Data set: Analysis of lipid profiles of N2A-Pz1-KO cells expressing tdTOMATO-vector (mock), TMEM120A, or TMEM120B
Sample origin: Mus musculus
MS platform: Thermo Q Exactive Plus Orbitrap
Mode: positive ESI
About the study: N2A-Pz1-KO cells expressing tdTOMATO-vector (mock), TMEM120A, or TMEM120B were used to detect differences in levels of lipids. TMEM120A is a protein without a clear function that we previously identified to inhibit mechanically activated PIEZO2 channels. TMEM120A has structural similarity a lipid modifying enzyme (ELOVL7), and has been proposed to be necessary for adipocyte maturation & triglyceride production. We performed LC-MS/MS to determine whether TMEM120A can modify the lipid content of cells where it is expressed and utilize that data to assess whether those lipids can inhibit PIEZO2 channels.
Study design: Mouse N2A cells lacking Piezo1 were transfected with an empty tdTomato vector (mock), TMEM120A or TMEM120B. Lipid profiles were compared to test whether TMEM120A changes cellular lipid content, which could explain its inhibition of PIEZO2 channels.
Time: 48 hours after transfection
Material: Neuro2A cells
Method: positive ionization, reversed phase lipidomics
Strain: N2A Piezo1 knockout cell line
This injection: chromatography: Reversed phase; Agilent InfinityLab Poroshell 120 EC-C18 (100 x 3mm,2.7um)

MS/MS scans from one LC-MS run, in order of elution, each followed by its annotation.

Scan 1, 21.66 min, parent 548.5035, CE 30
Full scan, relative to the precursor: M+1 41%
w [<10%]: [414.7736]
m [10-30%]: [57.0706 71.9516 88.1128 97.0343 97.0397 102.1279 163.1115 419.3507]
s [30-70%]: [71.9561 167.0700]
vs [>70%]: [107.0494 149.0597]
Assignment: The ion is C35H66NO3+. Likely class: Fatty Acyls.
Peaks: 167.0700 C9H11O3+; 163.1115 C11H15O+; 149.0597 C9H9O2+; 107.0494 C7H7O+; 57.0706 C4H9+

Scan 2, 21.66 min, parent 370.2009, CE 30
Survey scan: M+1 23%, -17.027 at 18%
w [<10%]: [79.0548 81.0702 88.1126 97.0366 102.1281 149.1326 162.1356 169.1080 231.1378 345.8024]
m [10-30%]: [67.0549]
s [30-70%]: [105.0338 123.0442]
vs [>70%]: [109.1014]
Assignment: The ion is C22H28NO4+. Likely class: Benzene and substituted derivatives.
Peaks: 231.1378 C15H19O2+; 123.0442 C7H7O2+; 109.1014 C8H13+; 105.0338 C7H5O+; 67.0549 C5H7+

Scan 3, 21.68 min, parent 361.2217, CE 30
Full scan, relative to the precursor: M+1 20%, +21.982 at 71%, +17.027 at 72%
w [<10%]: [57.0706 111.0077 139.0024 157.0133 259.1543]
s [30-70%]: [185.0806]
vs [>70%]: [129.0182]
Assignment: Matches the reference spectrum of Tributyl citrate. Formula C18H32O7, ion [M+H]+, structure CCCCOC(=O)CC(O)(CC(=O)OCCCC)C(=O)OCCCC. Belongs to Carboxylic acids and derivatives.
Peaks: 185.0806 C9H13O4+; 157.0133 C6H5O5+; 129.0182 C5H5O4+; 111.0077 C5H3O3+; 57.0706 C4H9+ from *CCCC

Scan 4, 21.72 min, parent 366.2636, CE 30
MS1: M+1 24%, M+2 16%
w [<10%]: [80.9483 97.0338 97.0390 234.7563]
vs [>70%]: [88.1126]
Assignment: The ion is C21H36NO4+.
Peaks: 88.1126 C5H14N+

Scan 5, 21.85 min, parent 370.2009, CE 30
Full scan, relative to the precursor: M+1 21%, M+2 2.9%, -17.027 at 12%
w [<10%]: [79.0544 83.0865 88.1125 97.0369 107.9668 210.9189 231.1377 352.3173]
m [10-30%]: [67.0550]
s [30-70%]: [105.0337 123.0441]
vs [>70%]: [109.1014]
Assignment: The ion is C22H28NO4+. Likely class: Benzene and substituted derivatives.
Peaks: 231.1377 C15H19O2+; 123.0441 C7H7O2+; 109.1014 C8H13+; 105.0337 C7H5O+; 67.0550 C5H7+

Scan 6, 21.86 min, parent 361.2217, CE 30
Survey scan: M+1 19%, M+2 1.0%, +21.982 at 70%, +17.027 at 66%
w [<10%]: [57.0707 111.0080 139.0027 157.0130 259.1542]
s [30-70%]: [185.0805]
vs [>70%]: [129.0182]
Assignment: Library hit: Tributyl citrate; C18H32O7; [M+H]+; C(CC)COC(=O)CC(O)(CC(=O)OCCCC)C(=O)OCCCC. Compound class: Organic acids and derivatives / Carboxylic acids and derivatives.
Peaks: 185.0805 C9H13O4+; 157.0130 C6H5O5+; 129.0182 C5H5O4+; 111.0080 C5H3O3+; 57.0707 C4H9+ from *CCCC

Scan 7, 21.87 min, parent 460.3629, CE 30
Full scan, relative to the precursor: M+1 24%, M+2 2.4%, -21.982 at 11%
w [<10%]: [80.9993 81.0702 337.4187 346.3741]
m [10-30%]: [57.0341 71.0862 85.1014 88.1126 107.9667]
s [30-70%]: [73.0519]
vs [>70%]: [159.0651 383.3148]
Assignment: The ion is C25H50NO6+. Likely class: Glycerolipids.
Peaks: 159.0651 C7H11O4+; 85.1014 C6H13+; 81.0702 C6H9+; 71.0862 C5H11+; 57.0341 C3H5O+

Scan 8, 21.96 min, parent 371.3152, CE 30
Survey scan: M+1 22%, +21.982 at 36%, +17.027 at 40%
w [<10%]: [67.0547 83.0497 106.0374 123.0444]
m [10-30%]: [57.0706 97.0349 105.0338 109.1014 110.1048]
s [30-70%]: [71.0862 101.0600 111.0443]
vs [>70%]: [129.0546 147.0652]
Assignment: C22H42O4, [M+H]+: Di(2-ethylhexyl) adipate or an isomer (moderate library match). O(CC(CC)CCCC)C(=O)CCCCC(=O)OCC(CC)CCCC. (Fatty Acyls).
Peaks: 147.0652 C6H11O4+; 129.0546 C6H9O3+; 111.0443 C6H7O2+; 101.0600 C5H9O2+; 83.0497 C5H7O+; 71.0862 C5H11+; 57.0706 C4H9+

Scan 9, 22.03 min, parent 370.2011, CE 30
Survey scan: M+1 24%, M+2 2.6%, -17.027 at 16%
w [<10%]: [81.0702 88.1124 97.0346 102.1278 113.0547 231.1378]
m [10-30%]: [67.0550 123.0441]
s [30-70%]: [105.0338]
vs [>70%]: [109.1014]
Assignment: The ion is C22H28NO4+. Likely class: Benzene and substituted derivatives.
Peaks: 231.1378 C15H19O2+; 123.0441 C7H7O2+; 109.1014 C8H13+; 105.0338 C7H5O+; 81.0702 C6H9+; 67.0550 C5H7+

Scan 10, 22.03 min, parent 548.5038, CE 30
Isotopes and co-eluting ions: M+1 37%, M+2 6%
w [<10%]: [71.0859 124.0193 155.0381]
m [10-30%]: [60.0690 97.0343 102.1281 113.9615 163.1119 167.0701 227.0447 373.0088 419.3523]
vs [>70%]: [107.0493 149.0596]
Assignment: The ion is C35H66NO3+. Likely class: Fatty Acyls.
Peaks: 419.3523 C27H47O3+; 167.0701 C9H11O3+; 163.1119 C11H15O+; 149.0596 C9H9O2+; 107.0493 C7H7O+; 71.0859 C5H11+

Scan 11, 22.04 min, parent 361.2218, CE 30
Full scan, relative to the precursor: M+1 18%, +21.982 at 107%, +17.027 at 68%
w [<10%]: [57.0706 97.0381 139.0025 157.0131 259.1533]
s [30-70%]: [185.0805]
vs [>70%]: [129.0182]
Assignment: Putatively Tributyl citrate (C18H32O7, [M+H]+): CCCCOC(=O)CC(O)(CC(=O)OCCCC)C(=O)OCCCC. Belongs to Carboxylic acids and derivatives.
Peaks: 185.0805 C9H13O4+; 157.0131 C6H5O5+; 129.0182 C5H5O4+; 57.0706 C4H9+ from *CCCC
